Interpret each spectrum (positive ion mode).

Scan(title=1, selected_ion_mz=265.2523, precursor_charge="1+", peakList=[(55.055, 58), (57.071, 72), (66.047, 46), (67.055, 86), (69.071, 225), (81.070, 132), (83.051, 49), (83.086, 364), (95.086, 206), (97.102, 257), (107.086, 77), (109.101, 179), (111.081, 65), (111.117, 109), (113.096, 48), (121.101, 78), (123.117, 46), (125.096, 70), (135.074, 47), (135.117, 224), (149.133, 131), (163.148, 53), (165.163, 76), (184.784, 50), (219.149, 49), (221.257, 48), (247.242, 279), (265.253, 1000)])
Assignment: Ion formula C18H33O+; adduct and structure open. Class: Fatty Acyls. tR 17.4 min.
Peaks:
- 265.253 C18H33O+ precursor
- 247.242 C18H31+ loss of H2O
- 165.163 C12H21+
- 163.148 C12H19+
- 149.133 C11H17+
- 135.117 C10H15+
- 125.096 C8H13O+
- 123.117 C9H15+
- 121.101 C9H13+
- 113.096 C7H13O+
- 111.117 C8H15+
- 111.081 C7H11O+
- 109.101 C8H13+
- 107.086 C8H11+
- 97.102 C7H13+
- 95.086 C7H11+
- 83.086 C6H11+
- 81.070 C6H9+
- 69.071 C5H9+
- 67.055 C5H7+
- 57.071 C4H9+
- 55.055 C4H7+

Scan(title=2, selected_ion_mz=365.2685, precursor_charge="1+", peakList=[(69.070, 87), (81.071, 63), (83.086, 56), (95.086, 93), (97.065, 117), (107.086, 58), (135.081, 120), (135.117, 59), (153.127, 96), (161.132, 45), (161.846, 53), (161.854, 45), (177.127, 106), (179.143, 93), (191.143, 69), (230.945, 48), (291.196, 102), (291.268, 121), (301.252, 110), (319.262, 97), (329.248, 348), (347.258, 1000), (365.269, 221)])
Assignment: Ion formula C22H37O4+; adduct and structure open. tR 17.5 min.
Peaks:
- 365.269 C22H37O4+ precursor
- 347.258 C22H35O3+ loss of H2O
- 329.248 C22H33O2+ loss of 2 H2O
- 291.268 C20H35O+ loss of C2H2O3
- 291.196 C18H27O3+ loss of C4H10O
- 191.143 C13H19O+
- 179.143 C12H19O+
- 177.127 C12H17O+
- 161.132 C12H17+
- 153.127 C10H17O+
- 135.117 C10H15+
- 135.081 C9H11O+
- 107.086 C8H11+
- 97.065 C6H9O+
- 95.086 C7H11+
- 83.086 C6H11+
- 81.071 C6H9+
- 69.070 C5H9+

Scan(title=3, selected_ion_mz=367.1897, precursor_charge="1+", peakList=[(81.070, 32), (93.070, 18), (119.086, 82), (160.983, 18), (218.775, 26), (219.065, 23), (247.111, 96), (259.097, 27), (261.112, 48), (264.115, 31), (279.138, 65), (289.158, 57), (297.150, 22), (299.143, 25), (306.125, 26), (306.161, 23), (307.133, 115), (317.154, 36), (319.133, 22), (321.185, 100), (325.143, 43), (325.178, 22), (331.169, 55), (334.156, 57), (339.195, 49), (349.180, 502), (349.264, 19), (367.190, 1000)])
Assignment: Ion formula C23H27O4+; adduct and structure open. tR 17.5 min.
Peaks:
- 367.190 C23H27O4+ precursor
- 349.180 C23H25O3+ loss of H2O
- 321.185 C22H25O2+ loss of CH2O2
- 319.133 C21H19O3+ loss of C2H8O
- 317.154 C22H21O2+ loss of CH6O2
- 307.133 C20H19O3+ loss of C3H8O
- 299.143 C22H19O+ loss of CH8O3
- 297.150 C19H21O3+ loss of C4H6O
- 289.158 C21H21O+ loss of C2H6O3
- 279.138 C19H19O2+ loss of C4H8O2
- 259.097 C15H15O4+
- 219.065 C12H11O4+
- 119.086 C9H11+
- 81.070 C6H9+

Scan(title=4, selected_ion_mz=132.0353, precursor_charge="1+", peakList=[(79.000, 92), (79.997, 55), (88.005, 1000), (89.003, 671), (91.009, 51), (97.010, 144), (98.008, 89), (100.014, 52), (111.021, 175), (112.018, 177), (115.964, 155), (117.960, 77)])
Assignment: No confident match or formula. tR 17.6 min.

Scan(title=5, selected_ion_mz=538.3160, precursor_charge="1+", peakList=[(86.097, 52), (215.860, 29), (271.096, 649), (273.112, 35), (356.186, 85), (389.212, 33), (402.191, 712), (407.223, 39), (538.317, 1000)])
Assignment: The ion is best explained as C32H44NO6+. tR 17.6 min.
Peaks:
- 538.317 C32H44NO6+ precursor
- 407.223 C26H31O4+
- 402.191 C22H28NO6+
- 389.212 C26H29O3+
- 356.186 C21H26NO4+
- 273.112 C16H17O4+
- 271.096 C16H15O4+
- 86.097 C5H12N+

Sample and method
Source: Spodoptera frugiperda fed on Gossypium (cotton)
Acquired on: Q Exactive
Preparation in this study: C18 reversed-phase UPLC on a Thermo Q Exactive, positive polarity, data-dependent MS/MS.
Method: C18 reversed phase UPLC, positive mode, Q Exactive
Material: larval midgut content
Study: Massive Cotton pos gutcontent faeces
MassIVE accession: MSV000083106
